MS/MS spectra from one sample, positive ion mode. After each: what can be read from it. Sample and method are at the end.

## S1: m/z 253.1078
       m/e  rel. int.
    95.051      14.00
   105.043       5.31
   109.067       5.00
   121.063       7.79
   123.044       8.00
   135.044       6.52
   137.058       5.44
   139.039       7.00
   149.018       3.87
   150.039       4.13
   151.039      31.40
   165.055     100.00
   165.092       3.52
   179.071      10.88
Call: Ion formula C13H17O5+; adduct and structure open. Estimated probability 0.93. Retention time: 4.3 min.
Peak formulas, by exact mass: 179.071: C10H11O3+ (loss of C3H6O2); 165.055: C9H9O3+ (loss of C4H8O2); 151.039: C8H7O3+ (loss of C5H10O2); 139.039: C7H7O3+ (loss of C6H10O2); 135.044: C8H7O2+ (loss of C5H10O3); 123.044: C7H7O2+ (loss of C6H10O3)
Structure candidates for C13H18O6 [M+H-H2O]+, most likely first: CC=C1C(OC)OC=C(C(=O)OC)C1CC(=O)OC: 0.10; none of these: 0.90

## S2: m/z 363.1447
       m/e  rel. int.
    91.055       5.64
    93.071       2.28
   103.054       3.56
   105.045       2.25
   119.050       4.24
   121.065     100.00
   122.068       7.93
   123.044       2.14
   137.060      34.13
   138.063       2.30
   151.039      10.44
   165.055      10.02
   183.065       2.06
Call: Ion formula C19H23O7+; adduct and structure open. Estimated probability 1.00. Retention time: 4.5 min.
Peak formulas, by exact mass: 165.055: C9H9O3+ (loss of C10H14O4); 151.039: C8H7O3+; 121.065: C8H9O+; 119.050: C8H7O+; 91.055: C7H7+

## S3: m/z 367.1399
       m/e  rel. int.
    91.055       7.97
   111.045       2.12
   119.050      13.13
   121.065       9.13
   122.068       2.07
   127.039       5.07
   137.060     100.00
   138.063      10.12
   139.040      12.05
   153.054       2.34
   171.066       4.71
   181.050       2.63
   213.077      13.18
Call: Ion formula C18H23O8+; adduct and structure open. Class: Phenols. Estimated probability 1.00. Retention time: 4.6 min.
Peak formulas, by exact mass: 213.077: C10H13O5+ (loss of C8H10O3); 171.066: C8H11O4+ (loss of C10H12O4); 139.040: C7H7O3+; 127.039: C6H7O3+; 121.065: C8H9O+; 119.050: C8H7O+; 91.055: C7H7+

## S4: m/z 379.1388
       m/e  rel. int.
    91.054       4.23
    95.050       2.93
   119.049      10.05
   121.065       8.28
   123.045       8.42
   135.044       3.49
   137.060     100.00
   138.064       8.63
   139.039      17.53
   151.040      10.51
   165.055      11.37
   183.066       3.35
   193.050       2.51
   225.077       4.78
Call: C19H23O8+; most likely C19H22O8 as [M+H]+. No structure assigned. Estimated probability 0.90. Retention time: 4.4 min.
Peak formulas, by exact mass: 165.055: C9H9O3+; 151.040: C8H7O3+; 139.039: C7H7O3+; 123.045: C7H7O2+; 121.065: C8H9O+; 119.049: C8H7O+; 91.054: C7H7+
Structure candidates for C19H22O8 [M+H]+, most likely first: Oleuropein aglycone, CC=C1C(O)OC=C(C(=O)OC)C1CC(=O)OCCc1ccc(O)c(O)c1: 0.30; 2-(3,4-Dihydroxyphenylethyl)-6-epi-elenaiate, COC(=O)C1=COC(C)C(C=O)C1CC(=O)OCCc1ccc(O)c(O)c1: 0.27; CC=C(C=O)C(CC(=O)OCCc1ccc(O)c(O)c1)C(C=O)C(=O)OC: 0.03; none of these: 0.40

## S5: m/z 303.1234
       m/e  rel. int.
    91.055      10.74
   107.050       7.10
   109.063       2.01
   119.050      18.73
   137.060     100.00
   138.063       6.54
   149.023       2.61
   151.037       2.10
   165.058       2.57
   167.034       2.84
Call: C17H19O5+; most likely C17H18O5 as [M+H]+. No structure assigned. Estimated probability 0.93. Retention time: 4.3 min.
Peak formulas, by exact mass: 119.050: C8H7O+ (loss of C9H12O4); 107.050: C7H7O+ (loss of C10H12O4); 91.055: C7H7+

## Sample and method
Source given for the study: food metagenome
MS platform: maXis
Study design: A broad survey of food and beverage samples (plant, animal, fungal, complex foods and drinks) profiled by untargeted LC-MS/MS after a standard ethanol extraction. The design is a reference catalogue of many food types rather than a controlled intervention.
Food category: food_source_plant
Setting: solid material, frozen
Extract: ethanol-water (19:1)
Material: Other_vegetables_spices_mix_NFS
Method: C18 reverse phase UHPLC, ESI positive, Bruker maXis impact HD
Data set: GFOP - Food - Beverage - Data set 1
Tags: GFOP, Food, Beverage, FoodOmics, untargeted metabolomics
